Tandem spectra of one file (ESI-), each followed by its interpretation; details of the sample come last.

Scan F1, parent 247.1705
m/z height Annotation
76.087 0.132
99.114 0.132
150.089 0.129
168.152 0.126
175.076 0.434 C11H11O2- loss of C5H12
176.084 0.267 C11H12O2-•
217.947 0.114
247.170 1.000 C16H23O2- precursor
Annotation: The ion is C16H23O2-. RT 0.8 min. Collision energy 35.
Possible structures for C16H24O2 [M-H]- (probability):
- 2,5-bis(2-methylbutan-2-yl)cyclohexa-2,5-diene-1,4-dione, CCC(C)(C)C1=CC(=O)C(C(C)(C)CC)=CC1=O: 8%
- Cc1cc(C(C)(C)CC(C)(C)C)cc(C=O)c1O: 5%
- something else: 87%

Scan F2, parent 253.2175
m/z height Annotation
209.154 0.451 C13H21O2- loss of C3H8
210.158 0.026
253.217 1.000 C16H29O2- precursor
Annotation: The ion is C16H29O2-. RT 1.2 min. Collision energy 35.

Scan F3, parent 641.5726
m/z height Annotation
227.201 0.160 C14H27O2-
283.264 1.000 C18H35O2-
284.267 0.037
Annotation: Precursor ion composition C39H77O6-; no structure assigned. RT 1.1 min. Collision energy 35.

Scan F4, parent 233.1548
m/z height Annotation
59.014 1.000 C2H3O2-
74.014 0.087
95.054 0.093
115.087 0.098
149.182 0.092
154.947 0.279
186.986 0.106
233.154 0.938 C15H21O2- precursor
Annotation: The ion is C15H21O2-. RT 0.1 min. Collision energy 35.

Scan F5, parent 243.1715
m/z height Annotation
59.014 0.989 C2H3O2-
82.066 0.050 C5H8N-
129.103 0.057 C6H13N2O-
130.087 0.825 C6H12NO2-
199.181 0.485 C11H23N2O- loss of CO2
243.171 1.000 C12H23N2O3- precursor
Annotation: The ion is C12H23N2O3-. RT 1.4 min. Collision energy 35.

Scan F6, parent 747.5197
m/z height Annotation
78.959 0.080 O3P-
152.995 0.184 C3H6O5P-
171.006 0.055 C3H8O6P-
253.217 0.824 C16H29O2-
254.220 0.285
255.233 0.417
281.248 1.000 C18H33O2-
282.252 0.152
283.265 0.193
747.515 0.760 C40H76O10P- precursor
Annotation: Level 3: PG 16:0_18:1 | C40H77O10P | [M-H]-. RT 1.0 min. Collision energy 35.

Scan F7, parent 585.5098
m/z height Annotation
227.201 1.000 C14H27O2-
228.205 0.039
253.217 0.037
254.221 0.044
255.233 0.954 C16H31O2-
256.236 0.044
Annotation: Precursor ion composition C35H69O6-; no structure assigned. RT 1.1 min. Collision energy 35.

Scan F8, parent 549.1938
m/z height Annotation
89.024 0.271 C3H5O3-
100.040 0.022
202.072 0.020
232.083 0.030
274.093 1.000 C11H16NO7-
275.096 0.048
Annotation: The ion is C22H33N2O14-. RT 2.6 min. Collision energy 35.

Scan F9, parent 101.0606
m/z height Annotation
57.034 0.887 C3H5O- loss of C2H4O
59.014 1.000 C2H3O2- loss of C3H6
60.962 0.133
64.911 0.141
96.090 0.130
101.060 0.358 C5H9O2- precursor
Annotation: The ion is C5H9O2-. RT 2.2 min. Collision energy 35.

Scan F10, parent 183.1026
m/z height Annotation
69.034 0.032
83.050 0.064 C5H7O-
85.066 0.093 C5H9O- loss of C5H6O2
95.050 0.025
97.066 0.120 C6H9O- loss of C4H6O2
123.081 0.056 C8H11O- loss of C2H4O2
139.112 1.000 C9H15O- loss of CO2
Annotation: C10H15O3-; most likely C10H16O3 as [M-H]-. No structure assigned. RT 1.2 min. Collision energy 35.

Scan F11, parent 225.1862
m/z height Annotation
59.014 1.000 C2H3O2-
74.990 0.023
149.009 0.111
165.040 0.075
181.160 0.021
225.186 0.781 C14H25O2- precursor
Annotation: The ion is C14H25O2-. RT 1.1 min. Collision energy 35.

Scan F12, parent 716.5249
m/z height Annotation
78.959 0.052 O3P-
140.011 0.071 C2H7NO4P-
196.038 0.047 C5H11NO5P-
253.217 0.773 C16H29O2-
254.220 0.269
255.233 0.505
281.248 1.000 C18H33O2-
282.252 0.121
283.265 0.170
716.521 0.335 C39H75NO8P- precursor
Annotation: PE 16:0_18:1, C39H76NO8P, [M-H]-; phosphatidylethanolamine by its class-specific fragments. RT 1.3 min. Collision energy 35.

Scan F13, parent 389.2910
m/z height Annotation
59.014 1.000 C2H3O2-
Annotation: The ion is C21H41O6-. RT 2.7 min. Collision energy 35.

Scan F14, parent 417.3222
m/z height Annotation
59.014 1.000 C2H3O2-
374.244 0.073
Annotation: The ion is C23H45O6-. RT 1.1 min. Collision energy 35.

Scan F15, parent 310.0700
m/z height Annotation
58.029 0.032
71.014 0.048 C3H3O2-
89.024 0.624 C3H5O3-
100.040 0.059 C4H6NO2-
112.040 0.028
142.051 0.024
202.072 0.023
232.082 0.034
274.093 1.000 C11H16NO7- loss of HCl
275.096 0.031
Annotation: C11H17ClNO7-; most likely C11H17NO7 as [M+Cl]-. No structure assigned. RT 2.7 min. Collision energy 35.
Possible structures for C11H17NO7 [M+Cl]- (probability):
- CC(O)=NC1C2OCC(O2)C(O)C1OC(C)C(=O)O: 48%
- CC(=O)NC1C2COC(O2)C(O)C1OC(C)C(=O)O: 3%
- something else: 49%

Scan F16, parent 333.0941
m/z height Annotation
89.024 1.000 C3H5O3-
108.902 0.046
110.024 0.060 C5H4NO2-
111.020 0.025
200.056 0.045 C8H10NO5-
243.062 0.109 C9H11N2O6- loss of C3H6O3
Annotation: Tentative composition C12H17N2O9-. RT 2.4 min. Collision energy 35.

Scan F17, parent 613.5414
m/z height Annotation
253.217 0.036
254.221 0.042
255.233 1.000 C16H31O2-
256.236 0.038
283.264 0.321 C18H35O2-
Annotation: The ion is C37H73O6-. RT 1.1 min. Collision energy 35.

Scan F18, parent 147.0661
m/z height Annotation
59.013 0.045 C2H3O2- loss of C4H8O2
61.988 0.049
71.050 1.000 C4H7O- loss of C2H4O3
76.107 0.028
79.883 0.030
129.958 0.025
147.066 0.338 C6H11O4- precursor
Annotation: The ion is C6H11O4-. RT 1.4 min. Collision energy 35.

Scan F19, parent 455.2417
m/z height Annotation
61.988 0.041
78.959 0.066 O3P-
152.995 0.216 C3H6O5P-
227.201 1.000 C14H27O2-
228.205 0.041
255.233 0.122
256.236 0.199
257.239 0.115
258.242 0.093
455.240 0.385 C20H40O9P- precursor
Annotation: lysophosphatidylglycerol; LPG 14:0; C20H41O9P; [M-H]-. RT 1.3 min. Collision energy 35.

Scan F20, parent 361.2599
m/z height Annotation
59.014 1.000 C2H3O2-
217.072 0.035
301.166 0.120
Annotation: The ion is C19H37O6-. RT 1.2 min. Collision energy 35.

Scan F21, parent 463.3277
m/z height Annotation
59.014 1.000 C2H3O2-
61.988 0.037
255.233 0.356 C16H31O2-
281.248 0.024
340.235 0.020
408.188 0.022
Annotation: The ion is C24H47O8-. This ion alone may not settle the call. RT 1.2 min. Collision energy 35.

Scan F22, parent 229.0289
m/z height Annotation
57.975 0.691 CNS-
59.013 0.152 C2H3O2-
74.024 1.000 C2H4NO2-
97.040 0.228 C4H5N2O-
100.004 0.224 C3H2NO3-
109.040 0.446 C5H5N2O-
128.017 0.146 C5H6NOS-
142.020 0.212 C5H6N2OS-•
151.051 0.174 C7H7N2O2- loss of CH2O2S
186.010 0.281 C6H6N2O3S-•
Annotation: C8H9N2O4S-; most likely C8H10N2O4S as [M-H]-. No structure assigned. Class: Carboxylic acids and derivatives. RT 1.3 min. Collision energy 35.

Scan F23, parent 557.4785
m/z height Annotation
199.170 0.041 C12H23O2-
227.201 1.000 C14H27O2-
228.205 0.046
Annotation: Tentative composition C33H65O6-. This ion alone may not settle the call. RT 1.1 min. Collision energy 35.

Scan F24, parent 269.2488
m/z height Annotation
59.014 0.826 C2H3O2-
62.964 0.017
72.993 0.045
269.248 1.000 C17H33O2- precursor
Annotation: The ion is C17H33O2-. RT 1.1 min. Collision energy 35.

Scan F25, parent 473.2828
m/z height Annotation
205.159 0.073 C14H21O-
267.115 0.011 C14H20O3P-
325.184 0.007
457.251 0.038 C27H38O4P- loss of CH4
458.257 0.009 C27H39O4P-•
473.282 1.000 C28H42O4P- precursor
Annotation: C28H42O4P-; most likely C28H43O4P as [M-H]-. No structure assigned. RT 0.9 min. Collision energy 35.
Possible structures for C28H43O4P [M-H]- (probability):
- bis(3,5-ditert-butyl-4-hydroxyphenyl)phosphinic acid, CC(C)(C)c1cc(P(=O)(O)c2cc(C(C)(C)C)c(O)c(C(C)(C)C)c2)cc(C(C)(C)C)c1O: 12%
- bis(2,4-ditert-butylphenyl) hydrogen phosphate, CC(C)(C)c1ccc(OP(=O)(O)Oc2ccc(C(C)(C)C)cc2C(C)(C)C)c(C(C)(C)C)c1: 7%
- bis(3,5-ditert-butylphenyl) hydrogen phosphate, CC(C)(C)c1cc(OP(=O)(O)Oc2cc(C(C)(C)C)cc(C(C)(C)C)c2)cc(C(C)(C)C)c1: 3%
- something else: 78%

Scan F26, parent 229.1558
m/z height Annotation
82.066 0.095 C5H8N-
115.087 0.124 C5H11N2O-
116.071 0.128 C5H10NO2-
125.982 0.094
130.087 0.389 C6H12NO2- loss of C5H9NO
142.123 0.093 C8H16NO- loss of C3H5NO2
185.165 0.564 C10H21N2O- loss of CO2
200.892 0.074
223.804 0.080
229.155 1.000 C11H21N2O3- precursor
Annotation: C11H21N2O3-; most likely C11H22N2O3 as [M-H]-. No structure assigned. Class: Carboxylic acids and derivatives. RT 2.1 min. Collision energy 35.
Possible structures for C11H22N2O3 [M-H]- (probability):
- Valylleucine, CC(C)CC(NC(=O)C(N)C(C)C)C(=O)O: 24%
- ValylIsoleucine, CCC(C)C(NC(=O)C(N)C(C)C)C(=O)O: 15%
- Leucylvaline, CC(C)CC(N)C(=O)NC(C(=O)O)C(C)C: 3%
- something else: 58%

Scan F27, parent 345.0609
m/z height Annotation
135.031 0.786 C5H3N4O-
143.138 0.042
149.047 0.440 C6H5N4O-
177.041 1.000 C7H5N4O2-
231.052 0.097 C10H7N4O3-
247.866 0.041
249.062 0.076 C10H9N4O4- loss of C2H5ClO2
267.073 0.140 C10H11N4O5- loss of C2H3ClO
284.267 0.048
309.084 0.469 C12H13N4O6- loss of HCl
Annotation: C12H14ClN4O6-; most likely C12H14N4O6 as [M+Cl]-. No structure assigned. RT 1.7 min. Collision energy 35.
Possible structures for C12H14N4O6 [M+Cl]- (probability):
- CC(=O)OCC1OC(n2cnc3c(=O)[nH]cnc32)C(O)C1O: 10%
- something else: 90%

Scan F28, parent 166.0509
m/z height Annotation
108.045 1.000 C6H6NO- loss of C2H2O2
138.056 0.709 C7H8NO2- loss of CO
157.136 0.299
166.050 0.378 C8H8NO3- precursor
Annotation: C8H8NO3-; most likely C8H9NO3 as [M-H]-. No structure assigned. RT 1.8 min. Collision energy 35.
Possible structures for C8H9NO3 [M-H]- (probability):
- Pyridoxal, Cc1ncc(CO)c(C=O)c1O: 32%
- Isopyridoxal, Cc1ncc(C=O)c(CO)c1O: 5%
- something else: 63%

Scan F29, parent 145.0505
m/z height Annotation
57.034 0.505 C3H5O- loss of C3H4O3
59.014 0.580 C2H3O2- loss of C4H6O2
71.014 0.513
71.050 0.733
73.029 0.387
83.050 0.923 C5H7O- loss of CH2O3
99.045 0.545 C5H7O2- loss of CH2O2
101.060 0.679 C5H9O2- loss of CO2
127.040 1.000 C6H7O3- loss of H2O
145.050 0.935 C6H9O4- precursor
Annotation: Level 3: related to the [M-H]- ion of 3-Hydroxyglutaric acid, O=C(O)CC(O)CC(=O)O, with +CH2 -O (-1.9793 Da). Likely C6H10O4, observed as [M-H]-. The formula is firmer than the structure. RT 2.3 min. Collision energy 35.

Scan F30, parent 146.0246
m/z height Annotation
61.988 0.254
98.938 0.043
118.029 1.000 C7H4NO- loss of CO
142.873 0.040
146.024 0.570 C8H4NO2- precursor
Annotation: The ion is C8H4NO2-. RT 1.3 min. Collision energy 35.

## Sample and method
Sample origin: Vibrio cholerae
Mass spectrometer: Thermo Fusion Orbitrap
Material: bacterial cells
Method: hilic neg
Strain: N16961 background
Study: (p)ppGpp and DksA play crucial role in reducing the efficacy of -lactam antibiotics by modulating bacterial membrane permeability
